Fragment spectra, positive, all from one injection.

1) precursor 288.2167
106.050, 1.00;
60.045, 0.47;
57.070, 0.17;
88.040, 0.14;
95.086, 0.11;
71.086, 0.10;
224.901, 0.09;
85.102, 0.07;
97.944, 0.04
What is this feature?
Level 2: C15H29NO4 | [M+H]+ | CCCCCCCCCCCC(=O)NC(CO)C(=O)O The spectrum does not place double bonds or branches. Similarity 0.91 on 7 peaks. Retention 5.2 min.
Peak assignments: 106.050: C3H8NO3+ loss of C12H22O; 95.086: C7H11+ loss of C8H19NO4; 88.040: C3H6NO2+; 85.102: C6H13+; 71.086: C5H11+; 60.045: C2H6NO+; 57.070: C4H9+

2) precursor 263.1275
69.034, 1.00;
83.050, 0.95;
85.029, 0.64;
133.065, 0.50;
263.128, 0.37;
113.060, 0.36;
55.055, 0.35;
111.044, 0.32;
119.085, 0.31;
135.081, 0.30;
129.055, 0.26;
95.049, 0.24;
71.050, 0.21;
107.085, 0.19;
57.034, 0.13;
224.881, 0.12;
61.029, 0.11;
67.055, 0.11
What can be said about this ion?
Ion formula C15H19O4+; adduct and structure open. Confidence 0.97. Retention 5.3 min.
Peak assignments: 263.128: precursor; 135.081: C9H11O+ loss of C6H8O3; 133.065: C9H9O+ loss of C6H10O3; 129.055: C6H9O3+ loss of C9H10O; 119.085: C9H11+ loss of C6H8O4; 113.060: C6H9O2+ loss of C9H10O2; 111.044: C6H7O2+ loss of C9H12O2; 107.085: C8H11+ loss of C7H8O4; 95.049: C6H7O+ loss of C9H12O3; 85.029: C4H5O2+ loss of C11H14O2; 83.050: C5H7O+ loss of C10H12O3; 71.050: C4H7O+ loss of C11H12O3; 69.034: C4H5O+ loss of C11H14O3; 67.055: C5H7+ loss of C10H12O4; 61.029: C2H5O2+; 57.034: C3H5O+; 55.055: C4H7+

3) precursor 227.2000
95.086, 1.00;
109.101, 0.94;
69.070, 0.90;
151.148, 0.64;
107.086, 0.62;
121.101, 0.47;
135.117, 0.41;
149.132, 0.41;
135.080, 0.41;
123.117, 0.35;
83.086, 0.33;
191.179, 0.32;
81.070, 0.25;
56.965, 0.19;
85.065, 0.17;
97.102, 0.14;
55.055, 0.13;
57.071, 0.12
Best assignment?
Ion C14H27O2+, likely [M+H]+ of C14H26O2; structure open. Confidence 0.94. Retention 5.3 min.
Peak assignments: 191.179: C14H23+ loss of 2 H2O; 151.148: C11H19+ loss of C3H8O2; 149.132: C11H17+ loss of C3H10O2; 123.117: C9H15+ loss of C5H12O2; 121.101: C9H13+ loss of C5H14O2; 109.101: C8H13+ loss of C6H14O2; 107.086: C8H11+ loss of C6H16O2; 97.102: C7H13+ loss of C7H14O2; 95.086: C7H11+ loss of C7H16O2; 85.065: C5H9O+ loss of C9H18O; 83.086: C6H11+ loss of C8H16O2; 81.070: C6H9+ loss of C8H18O2; 69.070: C5H9+ loss of C9H18O2; 57.071: C4H9+ loss of C10H18O2; 55.055: C4H7+ loss of C10H20O2

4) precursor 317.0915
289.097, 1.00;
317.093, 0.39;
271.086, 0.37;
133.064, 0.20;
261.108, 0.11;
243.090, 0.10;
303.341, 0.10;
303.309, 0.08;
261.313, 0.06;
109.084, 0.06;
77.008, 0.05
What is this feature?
Ion C19H13N2O3+, likely [M+H]+ of C19H12N2O3; structure open. Confidence 0.96. Retention 5.2 min.
Peak assignments: 317.093: precursor; 289.097: C18H13N2O2+ loss of CO; 271.086: C18H11N2O+ loss of CH2O2
Chance of each structure for C19H12N2O3 [M+H]+: 1-benzoyl-9H-pyrido[3,4-b]indole-3-carboxylic acid, O=C(O)c1cc2c([nH]c3ccccc32)c(C(=O)c2ccccc2)n1: 0.44; O=Cc1c2[nH]c3ccc(O)cc3c2cc2[nH]c3ccc(O)cc3c12: 0.07; O=Cc1c2[nH]c3ccc(O)cc3c2cc2[nH]c3c(O)cccc3c12: 0.07; O=Cc1c2[nH]c3c(O)cccc3c2cc2[nH]c3ccc(O)cc3c12: 0.05; none of these: 0.37

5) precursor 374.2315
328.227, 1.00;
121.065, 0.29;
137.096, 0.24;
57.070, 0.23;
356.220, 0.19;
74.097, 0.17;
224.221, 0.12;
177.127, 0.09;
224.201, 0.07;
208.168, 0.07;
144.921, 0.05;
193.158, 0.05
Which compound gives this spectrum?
Ion formula probably C22H32NO4+. Confidence 0.51. Retention 5.2 min.
Peak assignments: 328.227: C21H30NO2+ loss of CH2O2; 224.201: C14H26NO+ loss of C8H6O3; 193.158: C13H21O+ loss of C9H11NO3; 177.127: C12H17O+ loss of C10H15NO3; 137.096: C9H13O+; 121.065: C8H9O+; 74.097: C4H12N+; 57.070: C4H9+

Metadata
Organism or sample type: Bacillus subtilis
Mass spectrometer: Q Exactive HF
Preparation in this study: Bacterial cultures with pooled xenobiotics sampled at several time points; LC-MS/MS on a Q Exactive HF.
Run details: method: Q Exactive HF; time: time point 0
Dataset: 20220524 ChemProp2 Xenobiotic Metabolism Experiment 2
